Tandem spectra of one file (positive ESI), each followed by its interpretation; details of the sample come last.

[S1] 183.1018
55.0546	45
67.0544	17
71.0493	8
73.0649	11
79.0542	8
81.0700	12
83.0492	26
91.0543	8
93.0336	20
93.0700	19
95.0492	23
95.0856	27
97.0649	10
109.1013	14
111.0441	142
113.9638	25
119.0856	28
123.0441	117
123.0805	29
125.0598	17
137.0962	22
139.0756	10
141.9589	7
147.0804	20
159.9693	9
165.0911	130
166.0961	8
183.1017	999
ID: Ion formula C10H15O3+; adduct and structure open. RT 0.0 min.
Annotated peaks: 183.1017: C10H15O3+ precursor | 165.0911: C10H13O2+ loss of H2O | 147.0804: C10H11O+ loss of 2 H2O | 139.0756: C8H11O2+ loss of C2H4O | 137.0962: C9H13O+ loss of CH2O2 | 125.0598: C7H9O2+ loss of C3H6O | 123.0805: C8H11O+ loss of C2H4O2 | 123.0441: C7H7O2+ loss of C3H8O | 119.0856: C9H11+ loss of CH2O2 + H2O | 111.0441: C6H7O2+ loss of C4H8O | 109.1013: C8H13+ loss of C2H2O3 | 97.0649: C6H9O+ loss of C4H6O2 | 95.0856: C7H11+ loss of C3H4O3 | 95.0492: C6H7O+ loss of C4H8O2 | 93.0700: C7H9+ loss of C3H6O3 | 93.0336: C6H5O+ loss of C4H10O2 | 91.0543: C7H7+ loss of C3H8O3 | 83.0492: C5H7O+ loss of C5H8O2 | 81.0700: C6H9+ loss of C4H6O3 | 79.0542: C6H7+ loss of C4H8O3 | 73.0649: C4H9O+ loss of C6H6O2 | 71.0493: C4H7O+ loss of C6H8O2 | 67.0544: C5H7+ loss of C5H8O3 | 55.0546: C4H7+ loss of C6H8O3

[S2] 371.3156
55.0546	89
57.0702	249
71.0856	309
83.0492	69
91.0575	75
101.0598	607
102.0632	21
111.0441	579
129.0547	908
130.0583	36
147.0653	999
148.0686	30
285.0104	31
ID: Di(2-ethylhexyl) adipate, C22H42O4, [M+H]+, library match (level 2). SMILES CCCCC(CC)COC(=O)CCCCC(=O)OCC(CC)CCCC. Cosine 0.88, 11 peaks. RT 0.1 min.
Annotated peaks: 147.0653: C6H11O4+ | 129.0547: C6H9O3+ | 111.0441: C6H7O2+ | 101.0598: C5H9O2+ | 83.0492: C5H7O+ | 71.0856: C5H11+ | 57.0702: C4H9+ from *CCCC | 55.0546: C4H7+

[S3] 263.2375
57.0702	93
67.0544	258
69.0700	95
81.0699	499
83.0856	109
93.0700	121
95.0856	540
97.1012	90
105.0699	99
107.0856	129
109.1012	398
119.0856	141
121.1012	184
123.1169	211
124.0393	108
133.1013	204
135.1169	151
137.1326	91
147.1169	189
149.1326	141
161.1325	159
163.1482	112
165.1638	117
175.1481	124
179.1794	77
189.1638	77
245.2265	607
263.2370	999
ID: Ion formula C18H31O+; adduct and structure open. Class: Fatty Acyls. RT 0.2 min.
Annotated peaks: 263.2370: C18H31O+ precursor | 245.2265: C18H29+ loss of H2O | 189.1638: C14H21+ loss of C4H10O | 179.1794: C13H23+ loss of C5H8O | 175.1481: C13H19+ loss of C5H12O | 165.1638: C12H21+ loss of C6H10O | 163.1482: C12H19+ loss of C6H12O | 161.1325: C12H17+ loss of C6H14O | 149.1326: C11H17+ loss of C7H14O | 147.1169: C11H15+ loss of C7H16O | 137.1326: C10H17+ loss of C8H14O | 135.1169: C10H15+ loss of C8H16O | 133.1013: C10H13+ loss of C8H18O | 123.1169: C9H15+ loss of C9H16O | 121.1012: C9H13+ loss of C9H18O | 119.0856: C9H11+ loss of C9H20O | 109.1012: C8H13+ loss of C10H18O | 107.0856: C8H11+ loss of C10H20O | 105.0699: C8H9+ loss of C10H22O | 97.1012: C7H13+ loss of C11H18O | 95.0856: C7H11+ loss of C11H20O | 93.0700: C7H9+ loss of C11H22O | 83.0856: C6H11+ loss of C12H20O | 81.0699: C6H9+ loss of C12H22O | 69.0700: C5H9+ loss of C13H22O | 67.0544: C5H7+ loss of C13H24O | 57.0702: C4H9+

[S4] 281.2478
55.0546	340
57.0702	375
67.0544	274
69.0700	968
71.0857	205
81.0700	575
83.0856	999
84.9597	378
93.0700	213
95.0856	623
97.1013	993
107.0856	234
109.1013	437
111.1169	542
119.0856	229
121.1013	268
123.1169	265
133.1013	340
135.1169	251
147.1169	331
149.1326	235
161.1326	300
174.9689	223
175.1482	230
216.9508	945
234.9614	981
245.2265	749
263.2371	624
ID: Ion formula C18H33O2+; adduct and structure open. Class: Fatty Acyls. RT 0.2 min.
Annotated peaks: 263.2371: C18H31O+ loss of H2O | 245.2265: C18H29+ loss of 2 H2O | 149.1326: C11H17+ loss of C7H16O2 | 147.1169: C11H15+ loss of C7H18O2 | 135.1169: C10H15+ loss of C8H18O2 | 133.1013: C10H13+ loss of C8H20O2 | 123.1169: C9H15+ loss of C9H18O2 | 121.1013: C9H13+ loss of C9H20O2 | 119.0856: C9H11+ loss of C9H22O2 | 111.1169: C8H15+ loss of C10H18O2 | 109.1013: C8H13+ loss of C10H20O2 | 107.0856: C8H11+ loss of C10H22O2 | 97.1013: C7H13+ loss of C11H20O2 | 95.0856: C7H11+ loss of C11H22O2 | 93.0700: C7H9+ loss of C11H24O2 | 83.0856: C6H11+ loss of C12H22O2 | 81.0700: C6H9+ | 71.0857: C5H11+ | 69.0700: C5H9+ | 67.0544: C5H7+ | 57.0702: C4H9+ | 55.0546: C4H7+

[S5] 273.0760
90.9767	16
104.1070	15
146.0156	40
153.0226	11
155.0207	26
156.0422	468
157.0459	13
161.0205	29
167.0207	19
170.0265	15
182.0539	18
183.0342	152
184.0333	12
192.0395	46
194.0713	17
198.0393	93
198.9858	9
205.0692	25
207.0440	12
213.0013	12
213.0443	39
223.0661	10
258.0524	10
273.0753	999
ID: Unknown. RT 0.2 min.

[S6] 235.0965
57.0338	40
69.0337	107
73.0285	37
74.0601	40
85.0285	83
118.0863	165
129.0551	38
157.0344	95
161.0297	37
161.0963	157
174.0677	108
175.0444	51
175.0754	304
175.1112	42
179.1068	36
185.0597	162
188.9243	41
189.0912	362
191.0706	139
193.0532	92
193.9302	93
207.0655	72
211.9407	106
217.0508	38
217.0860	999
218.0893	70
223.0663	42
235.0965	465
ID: Ion C13H15O4+, likely [M+H]+ of C13H14O4; structure open. RT 0.3 min.
Annotated peaks: 235.0965: C13H15O4+ precursor | 217.0860: C13H13O3+ loss of H2O | 207.0655: C11H11O4+ loss of C2H4 | 191.0706: C11H11O3+ loss of C2H4O | 189.0912: C12H13O2+ loss of CH2O2 | 185.0597: C12H9O2+ loss of CH6O2 | 175.0754: C11H11O2+ loss of C2H4O2 | 174.0677: C11H10O2+• | 161.0963: C11H13O+ loss of C2H2O3 | 85.0285: C4H5O2+ loss of C9H10O2 | 69.0337: C4H5O+ loss of C9H10O3

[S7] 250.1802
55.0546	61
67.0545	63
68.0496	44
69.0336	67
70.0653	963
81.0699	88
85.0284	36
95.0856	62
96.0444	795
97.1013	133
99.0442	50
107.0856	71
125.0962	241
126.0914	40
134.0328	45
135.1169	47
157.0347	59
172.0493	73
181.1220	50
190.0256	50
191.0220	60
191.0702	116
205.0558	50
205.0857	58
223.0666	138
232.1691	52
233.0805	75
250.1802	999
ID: Ion C15H24NO2+, likely [M+H]+ of C15H23NO2; structure open. Class: Organooxygen compounds. RT 0.3 min.
Annotated peaks: 250.1802: C15H24NO2+ precursor | 232.1691: C15H22NO+ loss of H2O | 181.1220: C11H17O2+ loss of C4H7N | 135.1169: C10H15+ loss of C5H9NO2 | 126.0914: C7H12NO+ loss of C8H12O | 125.0962: C8H13O+ loss of C7H11NO | 107.0856: C8H11+ loss of C7H13NO2 | 99.0442: C5H7O2+ loss of C10H17N | 97.1013: C7H13+ loss of C8H11NO2 | 96.0444: C5H6NO+ loss of C10H18O | 95.0856: C7H11+ loss of C8H13NO2 | 81.0699: C6H9+ loss of C9H15NO2 | 70.0653: C4H8N+ loss of C11H16O2 | 69.0336: C4H5O+ loss of C11H19NO | 68.0496: C4H6N+ loss of C11H18O2 | 67.0545: C5H7+ loss of C10H17NO2 | 55.0546: C4H7+ loss of C11H17NO2
Candidates for C15H23NO2 [M+H]+, with the chance of each: 0.51 1-(2,3-dihydro-1H-pyrrol-1-yl)-2-methyldec-8-ene-1,3-dione, CC=CCCCCC(=O)C(C)C(=O)N1C=CCC1 | 0.49 something else

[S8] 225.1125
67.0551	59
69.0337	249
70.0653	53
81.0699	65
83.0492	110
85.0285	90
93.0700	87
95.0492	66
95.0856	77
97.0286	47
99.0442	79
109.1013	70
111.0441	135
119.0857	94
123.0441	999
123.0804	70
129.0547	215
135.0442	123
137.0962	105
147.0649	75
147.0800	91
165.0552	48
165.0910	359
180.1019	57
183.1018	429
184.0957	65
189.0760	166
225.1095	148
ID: Ion formula C12H17O4+; adduct and structure open. RT 0.4 min.
Annotated peaks: 183.1018: C10H15O3+ loss of C2H2O | 165.0910: C10H13O2+ loss of C2H4O2 | 165.0552: C9H9O3+ loss of C3H8O | 147.0800: C10H11O+ loss of C2H6O3 | 147.0649: C6H11O4+ loss of C6H6 | 137.0962: C9H13O+ loss of C3H4O3 | 135.0442: C8H7O2+ loss of C4H10O2 | 129.0547: C6H9O3+ loss of C6H8O | 123.0804: C8H11O+ loss of C4H6O3 | 123.0441: C7H7O2+ loss of C5H10O2 | 119.0857: C9H11+ loss of C3H6O4 | 111.0441: C6H7O2+ loss of C6H10O2 | 109.1013: C8H13+ loss of C4H4O4 | 99.0442: C5H7O2+ loss of C7H10O2 | 97.0286: C5H5O2+ loss of C7H12O2 | 95.0856: C7H11+ loss of C5H6O4 | 95.0492: C6H7O+ loss of C6H10O3 | 93.0700: C7H9+ loss of C5H8O4 | 85.0285: C4H5O2+ loss of C8H12O2 | 83.0492: C5H7O+ loss of C7H10O3 | 81.0699: C6H9+ loss of C6H8O4 | 69.0337: C4H5O+ loss of C8H12O3 | 67.0551: C5H7+ loss of C7H10O4

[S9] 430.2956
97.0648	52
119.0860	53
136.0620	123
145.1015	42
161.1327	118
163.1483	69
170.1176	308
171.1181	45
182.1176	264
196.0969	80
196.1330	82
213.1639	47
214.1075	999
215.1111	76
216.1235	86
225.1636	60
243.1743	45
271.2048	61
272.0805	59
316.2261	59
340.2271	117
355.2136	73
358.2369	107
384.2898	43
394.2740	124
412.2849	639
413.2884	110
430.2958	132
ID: C26H39NO4, [M+H]+, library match (level 2). SMILES CCC(C)c1c(O)c(C(=O)C2C3C(C)CC(C)CC3C=CC2C2(C)OC2C)c(O)n1C Regioisomers cannot be ruled out by MS2. RT 0.4 min.
Annotated peaks: 430.2958: C26H40NO4+ precursor | 412.2849: C26H38NO3+ loss of H2O | 394.2740: C26H36NO2+ loss of 2 H2O | 384.2898: C25H38NO2+ loss of CH2O2 | 358.2369: C22H32NO3+ from *C1C=CC2CC(C)CC(C)C2C1C(=O)c1c(O)c(C(C)CC)n(C)c1O | 340.2271: C22H30NO2+ loss of C4H10O2 | 316.2261: C20H30NO2+ loss of C6H10O2 | 243.1743: C17H23O+ loss of C9H17NO3 | 225.1636: C17H21+ | 214.1075: C10H16NO4+ | 213.1639: C16H21+ | 196.1330: C11H18NO2+ | 196.0969: C10H14NO3+ from *C(=O)c1c(O)c(C(C)CC)n(C)c1O | 182.1176: C10H16NO2+ | 170.1176: C9H16NO2+ from *c1c(O)c(C(C)CC)n(C)c1O | 163.1483: C12H19+ | 161.1327: C12H17+ | 145.1015: C11H13+ | 119.0860: C9H11+ | 97.0648: C6H9O+

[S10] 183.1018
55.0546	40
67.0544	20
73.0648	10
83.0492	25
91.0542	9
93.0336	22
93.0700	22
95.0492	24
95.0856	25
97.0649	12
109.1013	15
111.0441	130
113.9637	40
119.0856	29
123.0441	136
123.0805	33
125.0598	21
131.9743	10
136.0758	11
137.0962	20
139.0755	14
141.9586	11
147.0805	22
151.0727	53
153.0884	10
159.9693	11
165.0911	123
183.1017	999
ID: Ion formula C10H15O3+; adduct and structure open. RT 0.4 min.
Annotated peaks: 183.1017: C10H15O3+ precursor | 165.0911: C10H13O2+ loss of H2O | 147.0805: C10H11O+ loss of 2 H2O | 139.0755: C8H11O2+ loss of C2H4O | 137.0962: C9H13O+ loss of CH2O2 | 125.0598: C7H9O2+ loss of C3H6O | 123.0805: C8H11O+ loss of C2H4O2 | 123.0441: C7H7O2+ loss of C3H8O | 119.0856: C9H11+ loss of CH2O2 + H2O | 111.0441: C6H7O2+ loss of C4H8O | 109.1013: C8H13+ loss of C2H2O3 | 97.0649: C6H9O+ loss of C4H6O2 | 95.0856: C7H11+ loss of C3H4O3 | 95.0492: C6H7O+ loss of C4H8O2 | 93.0700: C7H9+ loss of C3H6O3 | 93.0336: C6H5O+ loss of C4H10O2 | 91.0542: C7H7+ loss of C3H8O3 | 83.0492: C5H7O+ loss of C5H8O2 | 73.0648: C4H9O+ loss of C6H6O2 | 67.0544: C5H7+ loss of C5H8O3 | 55.0546: C4H7+ loss of C6H8O3

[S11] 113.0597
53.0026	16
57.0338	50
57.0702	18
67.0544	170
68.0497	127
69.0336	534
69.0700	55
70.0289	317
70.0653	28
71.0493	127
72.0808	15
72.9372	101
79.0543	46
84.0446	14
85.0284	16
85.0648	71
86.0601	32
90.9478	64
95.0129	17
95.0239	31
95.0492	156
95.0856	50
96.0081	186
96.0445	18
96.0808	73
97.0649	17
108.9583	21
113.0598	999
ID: Ion formula C6H9O2+; adduct and structure open. May be an in-source fragment. RT 0.4 min.
Annotated peaks: 113.0598: C6H9O2+ precursor | 95.0492: C6H7O+ loss of H2O | 85.0648: C5H9O+ loss of CO | 71.0493: C4H7O+ loss of C2H2O | 69.0700: C5H9+ loss of CO2 | 69.0336: C4H5O+ loss of C2H4O | 67.0544: C5H7+ loss of CH2O2 | 57.0338: C3H5O+ loss of C3H4O

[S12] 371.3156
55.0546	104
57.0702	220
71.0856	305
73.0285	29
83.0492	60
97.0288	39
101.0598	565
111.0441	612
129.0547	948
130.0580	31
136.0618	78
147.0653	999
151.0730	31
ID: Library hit: Di(2-ethylhexyl) adipate; C22H42O4; [M+H]+; CCCCC(CC)COC(=O)CCCCC(=O)OCC(CC)CCCC. Isomers are not excluded. Compound class: Lipids and lipid-like molecules / Fatty Acyls. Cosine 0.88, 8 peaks. RT 0.4 min.
Annotated peaks: 147.0653: C6H11O4+ | 129.0547: C6H9O3+ | 111.0441: C6H7O2+ | 101.0598: C5H9O2+ | 83.0492: C5H7O+ | 71.0856: C5H11+ | 57.0702: C4H9+ from *CCCC | 55.0546: C4H7+

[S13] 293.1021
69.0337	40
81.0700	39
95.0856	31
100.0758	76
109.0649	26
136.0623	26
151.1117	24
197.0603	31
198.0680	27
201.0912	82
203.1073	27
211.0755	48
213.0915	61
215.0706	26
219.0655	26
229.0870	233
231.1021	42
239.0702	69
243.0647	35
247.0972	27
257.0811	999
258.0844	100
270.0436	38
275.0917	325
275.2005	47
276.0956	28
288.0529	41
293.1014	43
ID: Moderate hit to Altenuene, COc1cc(O)c2c(c1)C1=CC(O)C(O)CC1(C)OC2=O; C15H16O6 as [M+H]+. The formula is firmer than the structure. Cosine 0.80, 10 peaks. RT 0.5 min.
Annotated peaks: 293.1014: C15H17O6+ precursor | 275.0917: C15H15O5+ loss of H2O | 257.0811: C15H13O4+ loss of 2 H2O | 239.0702: C15H11O3+ loss of 3 H2O | 231.1021: C14H15O3+ loss of CH2O3 | 229.0870: C14H13O3+ loss of CH2O2 + H2O | 213.0915: C14H13O2+ loss of CH4O4 | 211.0755: C14H11O2+ loss of CH6O4 | 203.1073: C13H15O2+ loss of C2H2O4 | 201.0912: C13H13O2+ loss of C2H4O4 | 69.0337: C4H5O+

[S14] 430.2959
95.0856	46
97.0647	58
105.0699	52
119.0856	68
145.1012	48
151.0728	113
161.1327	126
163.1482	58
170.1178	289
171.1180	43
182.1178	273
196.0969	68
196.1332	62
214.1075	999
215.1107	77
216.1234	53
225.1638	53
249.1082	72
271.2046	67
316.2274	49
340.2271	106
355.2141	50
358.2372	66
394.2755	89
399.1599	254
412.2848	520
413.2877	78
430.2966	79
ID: Level 2: C26H39NO4 | [M+H]+ | CCC(C)c1c(O)c(C(=O)C2C3C(C)CC(C)CC3C=CC2C2(C)OC2C)c(O)n1C A positional isomer or stereoisomer could give the same spectrum. RT 0.5 min.
Annotated peaks: 430.2966: C26H40NO4+ precursor | 412.2848: C26H38NO3+ loss of H2O | 394.2755: C26H36NO2+ loss of 2 H2O | 358.2372: C22H32NO3+ from *C1C=CC2CC(C)CC(C)C2C1C(=O)c1c(O)c(C(C)CC)n(C)c1O | 340.2271: C22H30NO2+ loss of C4H10O2 | 316.2274: C20H30NO2+ loss of C6H10O2 | 225.1638: C17H21+ | 214.1075: C10H16NO4+ | 196.1332: C11H18NO2+ | 196.0969: C10H14NO3+ from *C(=O)c1c(O)c(C(C)CC)n(C)c1O | 182.1178: C10H16NO2+ | 170.1178: C9H16NO2+ from *c1c(O)c(C(C)CC)n(C)c1O | 163.1482: C12H19+ | 161.1327: C12H17+ | 145.1012: C11H13+ | 119.0856: C9H11+ | 105.0699: C8H9+ | 97.0647: C6H9O+ | 95.0856: C7H11+

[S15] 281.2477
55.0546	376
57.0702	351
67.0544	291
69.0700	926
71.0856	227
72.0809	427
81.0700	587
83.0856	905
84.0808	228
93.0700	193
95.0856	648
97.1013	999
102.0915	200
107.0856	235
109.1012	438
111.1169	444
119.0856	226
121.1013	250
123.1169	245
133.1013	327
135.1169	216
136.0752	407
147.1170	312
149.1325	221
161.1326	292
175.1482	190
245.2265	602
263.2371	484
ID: Unassigned. RT 0.6 min.

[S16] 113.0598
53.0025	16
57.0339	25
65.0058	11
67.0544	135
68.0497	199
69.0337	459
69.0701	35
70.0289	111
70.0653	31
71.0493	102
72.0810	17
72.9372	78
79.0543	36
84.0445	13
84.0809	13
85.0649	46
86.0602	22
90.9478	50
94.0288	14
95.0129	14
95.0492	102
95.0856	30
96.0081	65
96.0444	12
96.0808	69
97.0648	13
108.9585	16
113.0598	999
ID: Ion formula C6H9O2+; adduct and structure open. RT 0.6 min.
Annotated peaks: 113.0598: C6H9O2+ precursor | 95.0492: C6H7O+ loss of H2O | 85.0649: C5H9O+ loss of CO | 71.0493: C4H7O+ loss of C2H2O | 69.0701: C5H9+ loss of CO2 | 69.0337: C4H5O+ loss of C2H4O | 67.0544: C5H7+ loss of CH2O2 | 57.0339: C3H5O+ loss of C3H4O
Candidates for C6H10O3 [M+H-H2O]+, with the chance of each: 0.14 (Hydroxyethyl)methacrylate, C=C(C)C(=O)OCCO | 0.86 something else

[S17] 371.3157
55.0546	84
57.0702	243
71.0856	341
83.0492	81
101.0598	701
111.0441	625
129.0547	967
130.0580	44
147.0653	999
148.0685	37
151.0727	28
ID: Neutral formula C22H42O4 ([M+H]+); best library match Di(2-ethylhexyl) adipate, SMILES CCCCC(CC)COC(=O)CCCCC(=O)OCC(CC)CCCC. (Fatty Acyls). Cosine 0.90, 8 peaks. RT 0.6 min.
Annotated peaks: 147.0653: C6H11O4+ | 129.0547: C6H9O3+ | 111.0441: C6H7O2+ | 101.0598: C5H9O2+ | 83.0492: C5H7O+ | 71.0856: C5H11+ | 57.0702: C4H9+ from *CCCC | 55.0546: C4H7+

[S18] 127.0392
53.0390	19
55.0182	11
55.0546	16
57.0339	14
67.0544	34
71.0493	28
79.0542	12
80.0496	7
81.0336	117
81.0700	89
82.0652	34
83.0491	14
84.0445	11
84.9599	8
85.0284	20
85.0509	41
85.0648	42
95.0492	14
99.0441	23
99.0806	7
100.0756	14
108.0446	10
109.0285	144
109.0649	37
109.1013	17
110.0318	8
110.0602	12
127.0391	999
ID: Ion formula C6H7O3+; adduct and structure open. RT 0.6 min.
Annotated peaks: 127.0391: C6H7O3+ precursor | 109.0285: C6H5O2+ loss of H2O | 99.0441: C5H7O2+ loss of CO | 85.0284: C4H5O2+ loss of C2H2O | 83.0491: C5H7O+ loss of CO2 | 81.0336: C5H5O+ loss of CH2O2 | 71.0493: C4H7O+ loss of C2O2 | 57.0339: C3H5O+ loss of C3H2O2 | 55.0546: C4H7+ loss of C2O3 | 55.0182: C3H3O+ loss of C3H4O2 | 53.0390: C4H5+ loss of C2H2O3

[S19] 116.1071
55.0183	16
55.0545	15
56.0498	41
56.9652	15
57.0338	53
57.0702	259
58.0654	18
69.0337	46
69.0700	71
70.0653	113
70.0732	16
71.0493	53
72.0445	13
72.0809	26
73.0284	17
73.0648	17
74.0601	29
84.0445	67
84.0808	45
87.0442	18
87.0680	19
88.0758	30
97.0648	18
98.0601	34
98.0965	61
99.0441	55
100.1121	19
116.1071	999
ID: Ion formula C6H14NO+; adduct and structure open. May be an in-source fragment. RT 0.6 min.
Annotated peaks: 116.1071: C6H14NO+ precursor | 98.0965: C6H12N+ loss of H2O | 88.0758: C4H10NO+ loss of C2H4 | 84.0808: C5H10N+ loss of CH4O | 74.0601: C3H8NO+ loss of C3H6 | 73.0648: C4H9O+ loss of C2H5N | 72.0809: C4H10N+ loss of C2H4O | 72.0445: C3H6NO+ loss of C3H8 | 71.0493: C4H7O+ loss of C2H7N | 70.0653: C4H8N+ loss of C2H6O | 69.0700: C5H9+ loss of CH5NO | 58.0654: C3H8N+ loss of C3H6O | 57.0702: C4H9+ loss of C2H5NO | 57.0338: C3H5O+ loss of C3H9N | 56.0498: C3H6N+ loss of C3H8O | 55.0545: C4H7+ loss of C2H7NO | 55.0183: C3H3O+ loss of C3H11N

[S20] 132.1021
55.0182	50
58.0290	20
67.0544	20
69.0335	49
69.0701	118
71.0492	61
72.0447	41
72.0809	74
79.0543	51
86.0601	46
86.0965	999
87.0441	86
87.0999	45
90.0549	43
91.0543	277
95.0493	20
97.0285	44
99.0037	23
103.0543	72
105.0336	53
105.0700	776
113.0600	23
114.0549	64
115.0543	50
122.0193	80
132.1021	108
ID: Ion C6H14NO2+, likely [M+H]+ of C6H13NO2; structure open. RT 0.7 min.
Annotated peaks: 132.1021: C6H14NO2+ precursor | 90.0549: C3H8NO2+ loss of C3H6 | 87.0441: C4H7O2+ loss of C2H7N | 86.0965: C5H12N+ loss of CH2O2 | 86.0601: C4H8NO+ loss of C2H6O | 79.0543: C6H7+ loss of 2 H2O + NH3 | 72.0809: C4H10N+ loss of C2H4O2 | 72.0447: C3H6NO+ loss of C3H8O | 71.0492: C4H7O+ loss of C2H7NO | 69.0701: C5H9+ loss of CH5NO2 | 69.0335: C4H5O+ loss of C2H9NO | 55.0182: C3H3O+ loss of C3H11NO
Candidates for C6H13NO2 [M+H]+, with the chance of each: 0.15 Leucine, CC(C)CC(N)C(=O)O | 0.04 Isoleucine, CCC(C)C(N)C(=O)O | 0.04 Norleucine, CCCCC(N)C(=O)O | 0.77 something else

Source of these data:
Organism: Alternaria
MS platform: Q Exactive
Extract: ethyl acetate
Material: fungal culture extract
Method: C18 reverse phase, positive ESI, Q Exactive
Time: 3 weeks
Data set: Chemical and Genetic Fungal Diversity
